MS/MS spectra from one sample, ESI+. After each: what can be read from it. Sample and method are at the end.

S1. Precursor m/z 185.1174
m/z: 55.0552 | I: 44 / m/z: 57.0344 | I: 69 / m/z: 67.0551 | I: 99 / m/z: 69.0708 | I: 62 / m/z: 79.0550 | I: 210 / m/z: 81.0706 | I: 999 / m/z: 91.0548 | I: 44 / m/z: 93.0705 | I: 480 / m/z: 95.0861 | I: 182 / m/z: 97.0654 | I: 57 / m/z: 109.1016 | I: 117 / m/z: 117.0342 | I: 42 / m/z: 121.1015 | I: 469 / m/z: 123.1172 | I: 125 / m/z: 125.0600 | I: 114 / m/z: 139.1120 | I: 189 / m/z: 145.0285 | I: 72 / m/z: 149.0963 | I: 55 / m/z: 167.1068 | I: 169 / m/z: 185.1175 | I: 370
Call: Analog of Terrein (CCCC1CC(=O)C(=O)C1=O); mass difference +30.0470, +C2H6. Formula C10H16O3, [M+H]+. The formula is firmer than the structure. CE 27.5.
Assigned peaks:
55.0552 = C4H7+
57.0344 = C3H5O+
67.0551 = C5H7+
79.0550 = C6H7+
81.0706 = C6H9+
91.0548 = C7H7+ loss of C3H10O3
93.0705 = C7H9+ loss of C3H8O3
95.0861 = C7H11+ loss of C3H6O3
97.0654 = C6H9O+ loss of C4H8O2
109.1016 = C8H13+ loss of C2H4O3
121.1015 = C9H13+ loss of CH2O2 + H2O
123.1172 = C9H15+ loss of CH2O3
139.1120 = C9H15O+ loss of CH2O2
149.0963 = C10H13O+ loss of 2 H2O
167.1068 = C10H15O2+ loss of H2O
185.1175 = C10H17O3+ (precursor)

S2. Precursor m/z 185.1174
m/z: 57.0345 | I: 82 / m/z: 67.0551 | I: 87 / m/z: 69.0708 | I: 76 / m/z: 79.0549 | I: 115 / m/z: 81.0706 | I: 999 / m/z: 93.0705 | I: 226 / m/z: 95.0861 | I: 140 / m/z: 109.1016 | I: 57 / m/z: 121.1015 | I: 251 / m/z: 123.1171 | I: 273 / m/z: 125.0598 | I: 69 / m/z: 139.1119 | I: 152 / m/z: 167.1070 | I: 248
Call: C10H17O3+; most likely C10H16O3 as [M+H]+. No structure assigned. CE 27.5.
Assigned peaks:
57.0345 = C3H5O+
67.0551 = C5H7+
69.0708 = C5H9+
79.0549 = C6H7+
81.0706 = C6H9+
93.0705 = C7H9+ loss of C3H8O3
95.0861 = C7H11+ loss of C3H6O3
109.1016 = C8H13+ loss of C2H4O3
121.1015 = C9H13+ loss of CH2O2 + H2O
123.1171 = C9H15+ loss of CH2O3
125.0598 = C7H9O2+ loss of C3H8O
139.1119 = C9H15O+ loss of CH2O2
167.1070 = C10H15O2+ loss of H2O

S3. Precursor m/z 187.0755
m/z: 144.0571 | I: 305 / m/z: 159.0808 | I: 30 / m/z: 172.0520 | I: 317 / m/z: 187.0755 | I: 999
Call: Composition C12H11O2+; not identified further. CE 27.5.
Assigned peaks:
144.0571 = C10H8O+•
159.0808 = C11H11O+ loss of CO
172.0520 = C11H8O2+•
187.0755 = C12H11O2+ (precursor)

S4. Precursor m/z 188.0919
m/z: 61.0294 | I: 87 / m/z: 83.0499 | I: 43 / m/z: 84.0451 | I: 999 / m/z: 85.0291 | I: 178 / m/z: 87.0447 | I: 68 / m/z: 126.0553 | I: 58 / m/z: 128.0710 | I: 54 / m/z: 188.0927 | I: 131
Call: Composition C8H14NO4+; not identified further. CE 27.5.
Assigned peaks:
61.0294 = C2H5O2+
83.0499 = C5H7O+
84.0451 = C4H6NO+
85.0291 = C4H5O2+
87.0447 = C4H7O2+
126.0553 = C6H8NO2+ loss of C2H6O2
128.0710 = C6H10NO2+ loss of C2H4O2
188.0927 = C8H14NO4+ (precursor)

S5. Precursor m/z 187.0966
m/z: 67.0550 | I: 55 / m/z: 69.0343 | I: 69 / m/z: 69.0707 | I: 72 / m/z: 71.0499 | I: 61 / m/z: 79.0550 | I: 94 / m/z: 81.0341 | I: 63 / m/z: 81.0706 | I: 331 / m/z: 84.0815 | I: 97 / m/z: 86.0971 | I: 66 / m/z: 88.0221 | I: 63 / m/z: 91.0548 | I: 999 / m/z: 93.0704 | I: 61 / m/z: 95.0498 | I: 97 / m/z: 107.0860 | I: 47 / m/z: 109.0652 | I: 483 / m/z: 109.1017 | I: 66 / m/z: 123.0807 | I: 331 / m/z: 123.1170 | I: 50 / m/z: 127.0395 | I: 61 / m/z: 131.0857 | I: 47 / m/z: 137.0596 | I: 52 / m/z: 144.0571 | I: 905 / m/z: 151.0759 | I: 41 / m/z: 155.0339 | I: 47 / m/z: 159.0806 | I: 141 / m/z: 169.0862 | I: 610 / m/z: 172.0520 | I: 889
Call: C9H15O4+; most likely C9H14O4 as [M+H]+. No structure assigned. CE 27.5.
Assigned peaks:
67.0550 = C5H7+
69.0343 = C4H5O+
69.0707 = C5H9+
71.0499 = C4H7O+
79.0550 = C6H7+
81.0341 = C5H5O+
81.0706 = C6H9+
91.0548 = C7H7+ loss of C2H8O4
93.0704 = C7H9+ loss of C2H6O4
95.0498 = C6H7O+ loss of C3H8O3
107.0860 = C8H11+ loss of CH4O4
109.0652 = C7H9O+ loss of C2H6O3
109.1017 = C8H13+ loss of CH2O4
123.0807 = C8H11O+ loss of CH2O2 + H2O
127.0395 = C6H7O3+ loss of C3H8O
137.0596 = C8H9O2+ loss of CH6O2
151.0759 = C9H11O2+ loss of 2 H2O
169.0862 = C9H13O3+ loss of H2O

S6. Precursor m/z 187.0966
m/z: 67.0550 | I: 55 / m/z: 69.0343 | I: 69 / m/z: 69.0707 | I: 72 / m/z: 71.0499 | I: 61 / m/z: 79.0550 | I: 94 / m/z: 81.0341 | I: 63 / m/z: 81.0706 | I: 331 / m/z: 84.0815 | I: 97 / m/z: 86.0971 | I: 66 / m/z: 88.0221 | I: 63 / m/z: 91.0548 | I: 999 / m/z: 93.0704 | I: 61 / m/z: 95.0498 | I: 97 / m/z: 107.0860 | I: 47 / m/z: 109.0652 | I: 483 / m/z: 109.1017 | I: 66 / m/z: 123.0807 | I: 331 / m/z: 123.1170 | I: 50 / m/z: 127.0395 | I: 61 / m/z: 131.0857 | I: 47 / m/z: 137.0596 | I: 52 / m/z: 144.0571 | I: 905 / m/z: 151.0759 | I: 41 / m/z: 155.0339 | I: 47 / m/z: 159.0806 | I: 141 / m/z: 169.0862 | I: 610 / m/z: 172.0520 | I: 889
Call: C9H15O4+; most likely C9H14O4 as [M+H]+. No structure assigned. CE 27.5.
Assigned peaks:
67.0550 = C5H7+
69.0343 = C4H5O+
69.0707 = C5H9+
71.0499 = C4H7O+
79.0550 = C6H7+
81.0341 = C5H5O+
81.0706 = C6H9+
91.0548 = C7H7+ loss of C2H8O4
93.0704 = C7H9+ loss of C2H6O4
95.0498 = C6H7O+ loss of C3H8O3
107.0860 = C8H11+ loss of CH4O4
109.0652 = C7H9O+ loss of C2H6O3
109.1017 = C8H13+ loss of CH2O4
123.0807 = C8H11O+ loss of CH2O2 + H2O
127.0395 = C6H7O3+ loss of C3H8O
137.0596 = C8H9O2+ loss of CH6O2
151.0759 = C9H11O2+ loss of 2 H2O
169.0862 = C9H13O3+ loss of H2O

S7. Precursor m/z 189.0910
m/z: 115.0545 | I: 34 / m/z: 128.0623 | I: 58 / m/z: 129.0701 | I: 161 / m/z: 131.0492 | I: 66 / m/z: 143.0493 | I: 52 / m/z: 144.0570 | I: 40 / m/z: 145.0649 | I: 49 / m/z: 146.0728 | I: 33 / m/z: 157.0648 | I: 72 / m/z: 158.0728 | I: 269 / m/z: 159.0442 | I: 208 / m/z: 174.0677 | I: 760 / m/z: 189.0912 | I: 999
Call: Composition C12H13O2+; not identified further. CE 27.5.
Ranked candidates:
0.04 1,4-dimethoxynaphthalene, COc1ccc(OC)c2ccccc12 as [M+H]+
0.03 7,8-dimethoxy-1,2-dihydronaphthalen-2-ol, COc1ccc2c(c1OC)CC(O)C=C2 as [M+H-H2O]+
0.03 1,5-dimethoxynaphthalene, COc1cccc2c(OC)cccc12 as [M+H]+
0.90 other
Assigned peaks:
115.0545 = C9H7+ loss of C3H6O2
129.0701 = C10H9+ loss of C2H4O2
131.0492 = C9H7O+ loss of C3H6O
143.0493 = C10H7O+ loss of C2H6O
145.0649 = C10H9O+ loss of C2H4O
157.0648 = C11H9O+ loss of CH4O
158.0728 = C11H10O+•
159.0442 = C10H7O2+ loss of C2H6
174.0677 = C11H10O2+•
189.0912 = C12H13O2+ (precursor)

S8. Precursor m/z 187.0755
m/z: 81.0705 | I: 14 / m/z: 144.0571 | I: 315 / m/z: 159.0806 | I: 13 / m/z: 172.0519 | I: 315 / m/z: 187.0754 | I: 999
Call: Composition C12H11O2+; not identified further. CE 27.5.
Assigned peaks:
144.0571 = C10H8O+•
159.0806 = C11H11O+ loss of CO
172.0519 = C11H8O2+•
187.0754 = C12H11O2+ (precursor)

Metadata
Source given for the study: Forsythia viridissima
Instrument: Q Exactive
Project: Reference metabolome of Forsythia viridissima, several tissues, redundant spectra removed
